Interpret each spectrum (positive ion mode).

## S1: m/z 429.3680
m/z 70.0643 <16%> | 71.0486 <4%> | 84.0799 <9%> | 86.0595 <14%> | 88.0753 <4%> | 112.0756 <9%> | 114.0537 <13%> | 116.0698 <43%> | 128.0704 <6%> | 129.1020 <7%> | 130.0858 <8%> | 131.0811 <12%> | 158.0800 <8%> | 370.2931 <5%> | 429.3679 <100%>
Best ion formula, uncertain: C24H49N2O4+. Estimated probability 0.53. Retention 11.7 min.
Fragment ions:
- 70.0643 C4H8N+
- 71.0486 C4H7O+
- 84.0799 C5H10N+
- 86.0595 C4H8NO+
- 88.0753 C4H10NO+
- 112.0756 C6H10NO+
- 114.0537 C5H8NO2+
- 116.0698 C5H10NO2+
- 128.0704 C6H10NO2+
- 129.1020 C6H13N2O+
- 130.0858 C6H12NO2+
- 131.0811 C5H11N2O2+
- 158.0800 C7H12NO3+
- 370.2931 C21H40NO4+ (loss of C3H9N)
- 429.3679 C24H49N2O4+ (precursor)

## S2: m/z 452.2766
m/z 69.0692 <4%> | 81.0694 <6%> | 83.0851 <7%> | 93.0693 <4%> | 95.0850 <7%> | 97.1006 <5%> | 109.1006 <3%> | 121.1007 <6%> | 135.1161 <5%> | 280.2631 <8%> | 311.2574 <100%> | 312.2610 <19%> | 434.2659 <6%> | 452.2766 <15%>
Fragments are those of a lysophosphatidylethanolamine. Mass fits LPE 16:1, C21H42NO7P, as [M+H]+. Retention 11.7 min.
Fragment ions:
- 81.0694 C6H9+
- 83.0851 C6H11+
- 93.0693 C7H9+
- 95.0850 C7H11+
- 97.1006 C7H13+
- 121.1007 C9H13+
- 135.1161 C10H15+
- 280.2631 C18H34NO+ (loss of C3H9O6P)
- 311.2574 C19H35O3+ (loss of C2H8NO4P)
- 434.2659 C21H41NO6P+ (loss of H2O)
- 452.2766 C21H43NO7P+ (precursor)

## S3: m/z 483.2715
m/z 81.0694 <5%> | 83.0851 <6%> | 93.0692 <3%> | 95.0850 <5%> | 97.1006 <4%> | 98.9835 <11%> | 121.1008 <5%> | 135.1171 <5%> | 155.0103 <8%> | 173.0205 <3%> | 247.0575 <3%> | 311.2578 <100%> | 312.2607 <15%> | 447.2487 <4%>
Ion C22H44O9P+, likely [M+H]+ of C22H43O9P; structure open. Estimated probability 0.98. Retention 11.7 min.
Fragment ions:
- 81.0694 C6H9+
- 83.0851 C6H11+
- 95.0850 C7H11+
- 97.1006 C7H13+
- 98.9835 H4O4P+
- 121.1008 C9H13+
- 135.1171 C10H15+
- 155.0103 C3H8O5P+
- 311.2578 C19H35O3+ (loss of C3H9O6P)
- 447.2487 C22H40O7P+ (loss of 2 H2O)

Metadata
Organism: Vibrio coralliilyticus
Mass spectrometer: impact II
Run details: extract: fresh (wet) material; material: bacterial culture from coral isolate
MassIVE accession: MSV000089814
